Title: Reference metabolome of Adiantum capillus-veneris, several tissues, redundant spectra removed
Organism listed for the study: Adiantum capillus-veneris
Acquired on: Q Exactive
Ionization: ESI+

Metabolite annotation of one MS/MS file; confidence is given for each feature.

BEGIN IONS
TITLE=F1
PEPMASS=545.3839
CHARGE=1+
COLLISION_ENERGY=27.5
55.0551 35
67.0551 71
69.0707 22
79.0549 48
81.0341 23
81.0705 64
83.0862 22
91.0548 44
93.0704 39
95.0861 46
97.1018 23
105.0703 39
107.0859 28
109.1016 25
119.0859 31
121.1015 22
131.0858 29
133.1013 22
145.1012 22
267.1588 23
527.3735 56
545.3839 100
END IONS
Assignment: The ion is C33H53O6+. Estimated probability 0.94.
Peak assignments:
m/z 55.0551 C4H7+
m/z 67.0551 C5H7+
m/z 69.0707 C5H9+
m/z 79.0549 C6H7+
m/z 81.0341 C5H5O+
m/z 81.0705 C6H9+
m/z 83.0862 C6H11+
m/z 91.0548 C7H7+
m/z 93.0704 C7H9+
m/z 95.0861 C7H11+
m/z 97.1018 C7H13+
m/z 105.0703 C8H9+
m/z 107.0859 C8H11+
m/z 109.1016 C8H13+
m/z 119.0859 C9H11+
m/z 121.1015 C9H13+
m/z 131.0858 C10H11+
m/z 133.1013 C10H13+
m/z 145.1012 C11H13+
m/z 267.1588 C15H23O4+
m/z 527.3735 C33H51O5+ (loss of H2O)
m/z 545.3839 C33H53O6+ precursor

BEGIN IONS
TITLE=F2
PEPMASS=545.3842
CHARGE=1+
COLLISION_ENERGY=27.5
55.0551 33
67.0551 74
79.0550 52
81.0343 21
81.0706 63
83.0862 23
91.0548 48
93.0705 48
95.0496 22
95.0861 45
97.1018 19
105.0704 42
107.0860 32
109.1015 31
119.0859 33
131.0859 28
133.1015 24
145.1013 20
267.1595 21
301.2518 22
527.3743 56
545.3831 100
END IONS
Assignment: The ion is C33H53O6+. Estimated probability 0.94.
Peak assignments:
m/z 55.0551 C4H7+
m/z 67.0551 C5H7+
m/z 79.0550 C6H7+
m/z 81.0343 C5H5O+
m/z 81.0706 C6H9+
m/z 83.0862 C6H11+
m/z 91.0548 C7H7+
m/z 93.0705 C7H9+
m/z 95.0496 C6H7O+
m/z 95.0861 C7H11+
m/z 97.1018 C7H13+
m/z 105.0704 C8H9+
m/z 107.0860 C8H11+
m/z 109.1015 C8H13+
m/z 119.0859 C9H11+
m/z 131.0859 C10H11+
m/z 133.1015 C10H13+
m/z 145.1013 C11H13+
m/z 267.1595 C15H23O4+
m/z 527.3743 C33H51O5+ (loss of H2O)
m/z 545.3831 C33H53O6+ precursor

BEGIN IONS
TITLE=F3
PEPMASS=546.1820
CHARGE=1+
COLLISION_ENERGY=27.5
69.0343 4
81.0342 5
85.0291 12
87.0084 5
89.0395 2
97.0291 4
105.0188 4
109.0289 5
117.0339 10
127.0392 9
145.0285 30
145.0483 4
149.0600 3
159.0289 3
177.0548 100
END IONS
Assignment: Ion formula probably C23H32NO14+. Estimated probability 0.87.
Peak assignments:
m/z 69.0343 C4H5O+
m/z 81.0342 C5H5O+
m/z 85.0291 C4H5O2+
m/z 87.0084 C3H3O3+
m/z 97.0291 C5H5O2+
m/z 109.0289 C6H5O2+
m/z 117.0339 C8H5O+
m/z 127.0392 C6H7O3+
m/z 145.0285 C9H5O2+
m/z 177.0548 C10H9O3+

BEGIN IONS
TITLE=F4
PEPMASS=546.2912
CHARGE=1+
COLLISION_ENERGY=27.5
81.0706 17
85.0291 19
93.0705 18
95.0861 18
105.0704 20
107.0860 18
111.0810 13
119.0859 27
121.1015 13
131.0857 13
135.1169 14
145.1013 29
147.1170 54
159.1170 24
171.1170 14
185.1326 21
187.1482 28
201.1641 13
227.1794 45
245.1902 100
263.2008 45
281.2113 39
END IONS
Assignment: C26H44NO11+; most likely C26H40O11 as [M+NH4]+. No structure assigned. Estimated probability 0.98.
Peak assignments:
m/z 81.0706 C6H9+
m/z 85.0291 C4H5O2+
m/z 93.0705 C7H9+
m/z 95.0861 C7H11+
m/z 105.0704 C8H9+
m/z 107.0860 C8H11+
m/z 111.0810 C7H11O+
m/z 119.0859 C9H11+
m/z 121.1015 C9H13+
m/z 131.0857 C10H11+
m/z 135.1169 C10H15+
m/z 145.1013 C11H13+
m/z 147.1170 C11H15+
m/z 159.1170 C12H15+
m/z 171.1170 C13H15+
m/z 185.1326 C14H17+
m/z 187.1482 C14H19+
m/z 201.1641 C15H21+
m/z 227.1794 C17H23+
m/z 245.1902 C17H25O+
m/z 263.2008 C17H27O2+
m/z 281.2113 C17H29O3+

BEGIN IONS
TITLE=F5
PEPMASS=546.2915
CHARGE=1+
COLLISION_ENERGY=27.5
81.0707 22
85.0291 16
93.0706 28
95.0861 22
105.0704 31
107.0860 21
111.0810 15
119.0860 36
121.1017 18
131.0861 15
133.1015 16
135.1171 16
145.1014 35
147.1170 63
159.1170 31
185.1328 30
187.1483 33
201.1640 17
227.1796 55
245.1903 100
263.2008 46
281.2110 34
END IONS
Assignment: C26H44NO11+; most likely C26H40O11 as [M+NH4]+. No structure assigned. Estimated probability 0.98.
Peak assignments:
m/z 81.0707 C6H9+
m/z 85.0291 C4H5O2+
m/z 93.0706 C7H9+
m/z 95.0861 C7H11+
m/z 105.0704 C8H9+
m/z 107.0860 C8H11+
m/z 111.0810 C7H11O+
m/z 119.0860 C9H11+
m/z 121.1017 C9H13+
m/z 131.0861 C10H11+
m/z 133.1015 C10H13+
m/z 135.1171 C10H15+
m/z 145.1014 C11H13+
m/z 147.1170 C11H15+
m/z 159.1170 C12H15+
m/z 185.1328 C14H17+
m/z 187.1483 C14H19+
m/z 201.1640 C15H21+
m/z 227.1796 C17H23+
m/z 245.1903 C17H25O+
m/z 263.2008 C17H27O2+
m/z 281.2110 C17H29O3+

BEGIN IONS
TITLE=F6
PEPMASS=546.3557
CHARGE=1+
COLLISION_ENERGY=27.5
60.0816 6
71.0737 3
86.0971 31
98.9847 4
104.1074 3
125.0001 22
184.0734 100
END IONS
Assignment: Lipid: LPC 20:3 (C28H52NO7P, [M+H]+).
Peak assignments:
m/z 60.0816 C3H10N+
m/z 86.0971 C5H12N+
m/z 125.0001 C2H6O4P+
m/z 184.0734 C5H15NO4P+

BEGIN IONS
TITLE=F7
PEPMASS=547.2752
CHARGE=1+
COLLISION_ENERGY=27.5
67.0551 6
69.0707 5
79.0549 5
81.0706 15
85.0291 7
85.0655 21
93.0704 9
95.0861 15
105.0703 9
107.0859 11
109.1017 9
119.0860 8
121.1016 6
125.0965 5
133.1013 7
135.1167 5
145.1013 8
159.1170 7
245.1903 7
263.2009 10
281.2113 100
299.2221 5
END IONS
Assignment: The ion is C26H43O12+. Estimated probability 0.97.
Peak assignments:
m/z 67.0551 C5H7+
m/z 69.0707 C5H9+
m/z 79.0549 C6H7+
m/z 81.0706 C6H9+
m/z 85.0291 C4H5O2+
m/z 85.0655 C5H9O+
m/z 93.0704 C7H9+
m/z 95.0861 C7H11+
m/z 105.0703 C8H9+
m/z 107.0859 C8H11+
m/z 109.1017 C8H13+
m/z 119.0860 C9H11+
m/z 121.1016 C9H13+
m/z 125.0965 C8H13O+
m/z 133.1013 C10H13+
m/z 135.1167 C10H15+
m/z 145.1013 C11H13+
m/z 159.1170 C12H15+
m/z 245.1903 C17H25O+
m/z 263.2009 C17H27O2+
m/z 281.2113 C17H29O3+
m/z 299.2221 C17H31O4+

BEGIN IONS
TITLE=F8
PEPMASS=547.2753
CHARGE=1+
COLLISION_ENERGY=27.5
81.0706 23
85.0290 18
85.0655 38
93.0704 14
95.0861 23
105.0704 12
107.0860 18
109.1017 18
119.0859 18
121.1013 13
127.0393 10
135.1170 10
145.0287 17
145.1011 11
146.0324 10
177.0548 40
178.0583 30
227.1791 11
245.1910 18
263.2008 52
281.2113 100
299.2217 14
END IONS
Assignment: The ion is C26H43O12+. Estimated probability 0.97.
Peak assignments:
m/z 81.0706 C6H9+
m/z 85.0290 C4H5O2+
m/z 85.0655 C5H9O+
m/z 93.0704 C7H9+
m/z 95.0861 C7H11+
m/z 105.0704 C8H9+
m/z 107.0860 C8H11+
m/z 109.1017 C8H13+
m/z 119.0859 C9H11+
m/z 121.1013 C9H13+
m/z 127.0393 C6H7O3+
m/z 135.1170 C10H15+
m/z 145.0287 C9H5O2+
m/z 145.1011 C11H13+
m/z 177.0548 C10H9O3+
m/z 227.1791 C17H23+
m/z 245.1910 C17H25O+
m/z 263.2008 C17H27O2+
m/z 281.2113 C17H29O3+
m/z 299.2217 C17H31O4+

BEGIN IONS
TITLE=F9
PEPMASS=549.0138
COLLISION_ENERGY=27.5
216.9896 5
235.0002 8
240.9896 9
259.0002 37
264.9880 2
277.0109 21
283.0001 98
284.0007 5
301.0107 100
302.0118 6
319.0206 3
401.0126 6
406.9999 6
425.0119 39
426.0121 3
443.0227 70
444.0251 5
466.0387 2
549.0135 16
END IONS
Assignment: Unknown.

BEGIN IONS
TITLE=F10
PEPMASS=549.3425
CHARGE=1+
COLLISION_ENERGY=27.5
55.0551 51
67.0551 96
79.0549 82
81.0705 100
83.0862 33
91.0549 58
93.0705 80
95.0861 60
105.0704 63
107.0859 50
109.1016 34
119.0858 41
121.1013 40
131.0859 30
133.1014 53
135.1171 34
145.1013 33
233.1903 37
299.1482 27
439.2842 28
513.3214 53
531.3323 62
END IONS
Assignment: The ion is C31H49O8+. Estimated probability 0.97.
Peak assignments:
m/z 55.0551 C4H7+
m/z 67.0551 C5H7+
m/z 79.0549 C6H7+
m/z 81.0705 C6H9+
m/z 83.0862 C6H11+
m/z 91.0549 C7H7+
m/z 93.0705 C7H9+
m/z 95.0861 C7H11+
m/z 105.0704 C8H9+
m/z 107.0859 C8H11+
m/z 109.1016 C8H13+
m/z 119.0858 C9H11+
m/z 121.1013 C9H13+
m/z 131.0859 C10H11+
m/z 133.1014 C10H13+
m/z 135.1171 C10H15+
m/z 145.1013 C11H13+
m/z 233.1903 C16H25O+
m/z 439.2842 C28H39O4+ (loss of C3H10O4)
m/z 513.3214 C31H45O6+ (loss of 2 H2O)
m/z 531.3323 C31H47O7+ (loss of H2O)

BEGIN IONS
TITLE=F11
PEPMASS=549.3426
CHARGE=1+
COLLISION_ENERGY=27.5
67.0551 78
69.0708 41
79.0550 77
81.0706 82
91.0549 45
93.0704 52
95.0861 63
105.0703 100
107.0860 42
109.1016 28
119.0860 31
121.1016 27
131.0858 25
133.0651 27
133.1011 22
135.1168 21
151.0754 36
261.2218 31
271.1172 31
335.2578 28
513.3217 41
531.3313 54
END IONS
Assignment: The ion is C31H49O8+. Estimated probability 0.97.
Peak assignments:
m/z 67.0551 C5H7+
m/z 69.0708 C5H9+
m/z 79.0550 C6H7+
m/z 81.0706 C6H9+
m/z 91.0549 C7H7+
m/z 93.0704 C7H9+
m/z 95.0861 C7H11+
m/z 105.0703 C8H9+
m/z 107.0860 C8H11+
m/z 109.1016 C8H13+
m/z 119.0860 C9H11+
m/z 121.1016 C9H13+
m/z 131.0858 C10H11+
m/z 133.0651 C9H9O+
m/z 133.1011 C10H13+
m/z 135.1168 C10H15+
m/z 151.0754 C9H11O2+
m/z 261.2218 C18H29O+
m/z 513.3217 C31H45O6+ (loss of 2 H2O)
m/z 531.3313 C31H47O7+ (loss of H2O)

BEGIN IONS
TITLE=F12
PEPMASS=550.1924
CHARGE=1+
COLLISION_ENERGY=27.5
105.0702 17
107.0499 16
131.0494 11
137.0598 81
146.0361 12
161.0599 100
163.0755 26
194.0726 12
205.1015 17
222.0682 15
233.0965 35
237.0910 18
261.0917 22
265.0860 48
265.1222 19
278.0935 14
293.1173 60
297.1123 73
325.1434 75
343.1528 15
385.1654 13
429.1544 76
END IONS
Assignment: Ion formula probably C26H32NO12+. Estimated probability 0.82.
Peak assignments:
m/z 105.0702 C8H9+
m/z 107.0499 C7H7O+
m/z 131.0494 C9H7O+
m/z 137.0598 C8H9O2+
m/z 146.0361 C9H6O2+•
m/z 161.0599 C10H9O2+
m/z 163.0755 C10H11O2+
m/z 194.0726 C14H10O+•
m/z 205.1015 C16H13+
m/z 222.0682 C15H10O2+•
m/z 233.0965 C17H13O+
m/z 237.0910 C16H13O2+
m/z 261.0917 C18H13O2+
m/z 265.0860 C17H13O3+
m/z 265.1222 C18H17O2+
m/z 278.0935 C18H14O3+•
m/z 293.1173 C19H17O3+
m/z 297.1123 C18H17O4+
m/z 325.1434 C20H21O4+
m/z 385.1654 C22H25O6+ (loss of C4H7NO6)
m/z 429.1544 C23H25O8+ (loss of C3H7NO4)

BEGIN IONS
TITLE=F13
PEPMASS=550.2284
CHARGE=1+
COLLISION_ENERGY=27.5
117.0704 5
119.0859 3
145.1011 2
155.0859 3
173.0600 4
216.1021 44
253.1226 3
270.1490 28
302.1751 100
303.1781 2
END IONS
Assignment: C27H36NO11+; most likely C27H35NO11 as [M+H]+. No structure assigned. Likely class: Benzene and substituted derivatives. Estimated probability 0.94.
Peak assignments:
m/z 117.0704 C9H9+
m/z 173.0600 C11H9O2+
m/z 216.1021 C13H14NO2+
m/z 270.1490 C17H20NO2+
m/z 302.1751 C18H24NO3+

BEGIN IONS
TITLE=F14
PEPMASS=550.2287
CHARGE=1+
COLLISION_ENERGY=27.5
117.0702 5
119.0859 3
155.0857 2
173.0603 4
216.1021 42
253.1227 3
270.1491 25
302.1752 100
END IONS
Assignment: C27H36NO11+; most likely C27H35NO11 as [M+H]+. No structure assigned. Estimated probability 0.94.
Peak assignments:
m/z 117.0702 C9H9+
m/z 216.1021 C13H14NO2+
m/z 270.1491 C17H20NO2+
m/z 302.1752 C18H24NO3+

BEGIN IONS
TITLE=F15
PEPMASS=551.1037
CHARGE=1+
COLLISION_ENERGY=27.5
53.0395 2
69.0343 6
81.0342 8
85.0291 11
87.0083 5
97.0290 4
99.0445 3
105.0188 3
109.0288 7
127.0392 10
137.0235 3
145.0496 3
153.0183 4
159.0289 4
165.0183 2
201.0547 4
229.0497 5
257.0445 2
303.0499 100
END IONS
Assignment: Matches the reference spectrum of Quercetin 3-O-malonylglucoside. Formula C24H22O15, ion [M+H]+, structure O=c1c(OC2OC(COC(=O)CC(=O)O)C(O)C(O)C2O)c(-c2ccc(O)c(O)c2)oc2cc(O)cc(O)c12. Regioisomers cannot be ruled out by MS2.
Peak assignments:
m/z 53.0395 C4H5+
m/z 69.0343 C4H5O+
m/z 81.0342 C5H5O+
m/z 85.0291 C4H5O2+
m/z 87.0083 C3H3O3+
m/z 97.0290 C5H5O2+
m/z 99.0445 C5H7O2+
m/z 105.0188 C3H5O4+
m/z 109.0288 C6H5O2+
m/z 127.0392 C6H7O3+
m/z 137.0235 C7H5O3+
m/z 145.0496 C6H9O4+
m/z 153.0183 C7H5O4+
m/z 159.0289 C6H7O5+
m/z 165.0183 C8H5O4+
m/z 201.0547 C12H9O3+
m/z 229.0497 C13H9O4+
m/z 257.0445 C14H9O5+
m/z 303.0499 C15H11O7+

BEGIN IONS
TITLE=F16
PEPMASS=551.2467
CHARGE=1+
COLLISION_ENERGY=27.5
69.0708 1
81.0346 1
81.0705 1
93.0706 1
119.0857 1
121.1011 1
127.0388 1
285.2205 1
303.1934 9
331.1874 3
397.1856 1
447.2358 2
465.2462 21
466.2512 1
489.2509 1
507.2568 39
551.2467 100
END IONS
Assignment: C26H40NaO11+; most likely C26H40O11 as [M+Na]+. No structure assigned. Estimated probability 0.94.
Peak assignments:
m/z 303.1934 C17H28NaO3+
m/z 447.2358 C23H36NaO7+ (loss of C3H4O4)
m/z 465.2462 C23H38NaO8+ (loss of C3H2O3)
m/z 507.2568 C25H40NaO9+ (loss of CO2)
m/z 551.2467 C26H40NaO11+ precursor

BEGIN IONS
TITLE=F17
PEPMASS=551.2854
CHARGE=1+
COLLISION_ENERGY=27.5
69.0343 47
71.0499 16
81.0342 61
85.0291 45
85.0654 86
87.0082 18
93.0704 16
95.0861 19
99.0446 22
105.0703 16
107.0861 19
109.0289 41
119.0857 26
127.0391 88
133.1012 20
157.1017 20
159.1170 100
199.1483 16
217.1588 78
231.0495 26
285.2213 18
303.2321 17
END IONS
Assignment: The ion is C29H43O10+. Estimated probability 0.98.
Peak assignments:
m/z 69.0343 C4H5O+
m/z 71.0499 C4H7O+
m/z 81.0342 C5H5O+
m/z 85.0291 C4H5O2+
m/z 85.0654 C5H9O+
m/z 87.0082 C3H3O3+
m/z 93.0704 C7H9+
m/z 95.0861 C7H11+
m/z 99.0446 C5H7O2+
m/z 105.0703 C8H9+
m/z 107.0861 C8H11+
m/z 109.0289 C6H5O2+
m/z 119.0857 C9H11+
m/z 127.0391 C6H7O3+
m/z 133.1012 C10H13+
m/z 157.1017 C12H13+
m/z 159.1170 C12H15+
m/z 199.1483 C15H19+
m/z 217.1588 C15H21O+
m/z 285.2213 C20H29O+
m/z 303.2321 C20H31O2+

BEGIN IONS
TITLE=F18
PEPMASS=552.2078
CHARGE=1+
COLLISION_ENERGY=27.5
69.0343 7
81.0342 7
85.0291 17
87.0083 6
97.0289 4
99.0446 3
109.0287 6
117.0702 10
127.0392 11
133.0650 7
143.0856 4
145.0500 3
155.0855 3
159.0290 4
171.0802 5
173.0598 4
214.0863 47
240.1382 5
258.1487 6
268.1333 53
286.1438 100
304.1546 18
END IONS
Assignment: Ion formula probably C26H34NO12+. Estimated probability 0.89.
Peak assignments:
m/z 69.0343 C4H5O+
m/z 81.0342 C5H5O+
m/z 85.0291 C4H5O2+
m/z 87.0083 C3H3O3+
m/z 109.0287 C6H5O2+
m/z 117.0702 C9H9+
m/z 127.0392 C6H7O3+
m/z 133.0650 C9H9O+
m/z 143.0856 C11H11+
m/z 171.0802 C12H11O+
m/z 214.0863 C13H12NO2+
m/z 240.1382 C16H18NO+
m/z 258.1487 C16H20NO2+
m/z 268.1333 C17H18NO2+
m/z 286.1438 C17H20NO3+
m/z 304.1546 C17H22NO4+

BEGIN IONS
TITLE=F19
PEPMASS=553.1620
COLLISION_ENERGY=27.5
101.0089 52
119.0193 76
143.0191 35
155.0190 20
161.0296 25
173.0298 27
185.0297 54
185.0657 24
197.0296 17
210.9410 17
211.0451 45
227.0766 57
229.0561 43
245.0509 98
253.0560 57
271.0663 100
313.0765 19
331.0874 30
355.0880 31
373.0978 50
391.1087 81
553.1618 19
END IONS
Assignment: No confident match or formula.

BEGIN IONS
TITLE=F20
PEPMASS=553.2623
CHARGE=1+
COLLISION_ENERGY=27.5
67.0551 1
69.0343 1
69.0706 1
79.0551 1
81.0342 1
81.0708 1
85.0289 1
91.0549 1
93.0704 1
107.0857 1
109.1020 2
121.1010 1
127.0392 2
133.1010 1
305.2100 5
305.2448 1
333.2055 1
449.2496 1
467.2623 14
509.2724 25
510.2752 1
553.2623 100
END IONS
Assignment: C26H42NaO11+; most likely C26H42O11 as [M+Na]+. No structure assigned. Estimated probability 0.92.
Peak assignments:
m/z 67.0551 C5H7+
m/z 81.0342 C5H5O+
m/z 81.0708 C6H9+
m/z 109.1020 C8H13+
m/z 127.0392 C6H7O3+
m/z 305.2100 C17H30NaO3+
m/z 467.2623 C23H40NaO8+ (loss of C3H2O3)
m/z 509.2724 C25H42NaO9+ (loss of CO2)
m/z 553.2623 C26H42NaO11+ precursor

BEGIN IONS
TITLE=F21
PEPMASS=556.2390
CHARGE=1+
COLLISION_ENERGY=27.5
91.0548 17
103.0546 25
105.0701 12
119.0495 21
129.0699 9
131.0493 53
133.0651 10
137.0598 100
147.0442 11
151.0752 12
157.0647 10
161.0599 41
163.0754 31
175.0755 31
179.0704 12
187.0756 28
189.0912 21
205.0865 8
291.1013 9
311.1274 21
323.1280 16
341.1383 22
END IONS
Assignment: The ion is C26H38NO12+. Estimated probability 1.00.
Peak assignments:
m/z 91.0548 C7H7+
m/z 103.0546 C8H7+
m/z 105.0701 C8H9+
m/z 119.0495 C8H7O+
m/z 129.0699 C10H9+
m/z 131.0493 C9H7O+
m/z 133.0651 C9H9O+
m/z 137.0598 C8H9O2+
m/z 147.0442 C9H7O2+
m/z 151.0752 C9H11O2+
m/z 157.0647 C11H9O+
m/z 161.0599 C10H9O2+
m/z 163.0754 C10H11O2+
m/z 175.0755 C11H11O2+
m/z 179.0704 C10H11O3+
m/z 187.0756 C12H11O2+
m/z 189.0912 C12H13O2+
m/z 205.0865 C12H13O3+

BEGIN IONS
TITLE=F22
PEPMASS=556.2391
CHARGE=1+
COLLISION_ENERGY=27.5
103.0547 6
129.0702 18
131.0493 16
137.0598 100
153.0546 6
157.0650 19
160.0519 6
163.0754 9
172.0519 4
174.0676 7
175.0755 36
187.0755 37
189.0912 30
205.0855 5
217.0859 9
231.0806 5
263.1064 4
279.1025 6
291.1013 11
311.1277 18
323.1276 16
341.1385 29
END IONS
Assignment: Level 2: C26H34O12 | [M+NH4]+ | COc1cc(C(O)C2COC(c3ccc(OC4OC(CO)C(O)C(O)C4O)c(OC)c3)C2CO)ccc1O Stereochemistry is not determined.
Peak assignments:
m/z 103.0547 C8H7+
m/z 129.0702 C10H9+
m/z 131.0493 C9H7O+
m/z 137.0598 C8H9O2+
m/z 153.0546 C8H9O3+
m/z 157.0650 C11H9O+
m/z 163.0754 C10H11O2+
m/z 175.0755 C11H11O2+
m/z 187.0755 C12H11O2+
m/z 189.0912 C12H13O2+
m/z 205.0855 C12H13O3+
m/z 217.0859 C13H13O3+
m/z 231.0806 C17H11O+
m/z 263.1064 C18H15O2+
m/z 279.1025 C18H15O3+
m/z 291.1013 C19H15O3+

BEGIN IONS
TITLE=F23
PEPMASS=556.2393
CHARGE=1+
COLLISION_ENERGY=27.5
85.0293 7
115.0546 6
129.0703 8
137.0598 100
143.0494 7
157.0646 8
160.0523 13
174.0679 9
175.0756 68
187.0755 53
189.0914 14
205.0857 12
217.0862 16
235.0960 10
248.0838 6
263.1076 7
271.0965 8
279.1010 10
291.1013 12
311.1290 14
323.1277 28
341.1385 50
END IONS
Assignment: [M+NH4]+ of C26H34O12: COc1cc(C(O)C2COC(c3ccc(OC4OC(CO)C(O)C(O)C4O)c(OC)c3)C2CO)ccc1O, or an isomer much like it. Likely class: Lignan glycosides. Estimated probability 0.92.
Peak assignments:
m/z 85.0293 C4H5O2+
m/z 115.0546 C9H7+
m/z 129.0703 C10H9+
m/z 137.0598 C8H9O2+
m/z 143.0494 C10H7O+
m/z 157.0646 C11H9O+
m/z 160.0523 C10H8O2+•
m/z 175.0756 C11H11O2+
m/z 187.0755 C12H11O2+
m/z 189.0914 C12H13O2+
m/z 205.0857 C12H13O3+
m/z 217.0862 C13H13O3+
m/z 263.1076 C18H15O2+
m/z 271.0965 C16H15O4+
m/z 291.1013 C19H15O3+
Chance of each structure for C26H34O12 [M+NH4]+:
olivil 4-O-glucopyranoside, COc1cc(CC2(O)COC(c3ccc(OC4OC(CO)C(O)C(O)C4O)c(OC)c3)C2CO)ccc1O: 8%
COc1cc(C(O)C2COC(c3ccc(OC4OC(CO)C(O)C(O)C4O)c(OC)c3)C2CO)ccc1O: 8%
Olivil 4'-O-glucoside, COc1cc(C2OCC(O)(Cc3ccc(OC4OC(CO)C(O)C(O)C4O)c(OC)c3)C2CO)ccc1O: 6%
COc1cc2c(cc1O)CC(O)(CO)C(CO)C2c1ccc(OC2OC(CO)C(O)C(O)C2O)c(OC)c1: 5%
Tanegoside (Not validated), COc1cc(C2OCC(C(OC3OC(CO)C(O)C(O)C3O)c3ccc(O)c(OC)c3)C2CO)ccc1O: 4%
none of these: 69%

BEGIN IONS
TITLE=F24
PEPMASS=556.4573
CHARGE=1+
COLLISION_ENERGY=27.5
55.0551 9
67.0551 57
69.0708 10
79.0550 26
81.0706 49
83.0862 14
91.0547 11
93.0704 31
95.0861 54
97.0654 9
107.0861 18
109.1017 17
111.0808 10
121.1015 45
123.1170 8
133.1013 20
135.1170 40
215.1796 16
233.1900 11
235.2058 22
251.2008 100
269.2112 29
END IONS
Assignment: C32H62NO6+; most likely C32H58O6 as [M+NH4]+. No structure assigned. Estimated probability 0.98.
Peak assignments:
m/z 55.0551 C4H7+
m/z 67.0551 C5H7+
m/z 69.0708 C5H9+
m/z 79.0550 C6H7+
m/z 81.0706 C6H9+
m/z 83.0862 C6H11+
m/z 91.0547 C7H7+
m/z 93.0704 C7H9+
m/z 95.0861 C7H11+
m/z 97.0654 C6H9O+
m/z 107.0861 C8H11+
m/z 109.1017 C8H13+
m/z 111.0808 C7H11O+
m/z 121.1015 C9H13+
m/z 123.1170 C9H15+
m/z 133.1013 C10H13+
m/z 135.1170 C10H15+
m/z 215.1796 C16H23+
m/z 233.1900 C16H25O+
m/z 235.2058 C16H27O+
m/z 251.2008 C16H27O2+
m/z 269.2112 C16H29O3+

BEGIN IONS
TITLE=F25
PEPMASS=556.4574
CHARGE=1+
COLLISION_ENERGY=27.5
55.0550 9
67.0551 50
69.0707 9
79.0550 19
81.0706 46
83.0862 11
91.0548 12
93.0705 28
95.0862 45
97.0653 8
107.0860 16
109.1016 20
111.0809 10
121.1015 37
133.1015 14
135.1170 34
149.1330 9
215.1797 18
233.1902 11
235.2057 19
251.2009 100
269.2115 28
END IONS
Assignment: C32H62NO6+; most likely C32H58O6 as [M+NH4]+. No structure assigned. Estimated probability 0.98.
Peak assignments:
m/z 55.0550 C4H7+
m/z 67.0551 C5H7+
m/z 69.0707 C5H9+
m/z 79.0550 C6H7+
m/z 81.0706 C6H9+
m/z 83.0862 C6H11+
m/z 91.0548 C7H7+
m/z 93.0705 C7H9+
m/z 95.0862 C7H11+
m/z 97.0653 C6H9O+
m/z 107.0860 C8H11+
m/z 109.1016 C8H13+
m/z 111.0809 C7H11O+
m/z 121.1015 C9H13+
m/z 133.1015 C10H13+
m/z 135.1170 C10H15+
m/z 149.1330 C11H17+
m/z 215.1797 C16H23+
m/z 233.1902 C16H25O+
m/z 235.2057 C16H27O+
m/z 251.2009 C16H27O2+
m/z 269.2115 C16H29O3+
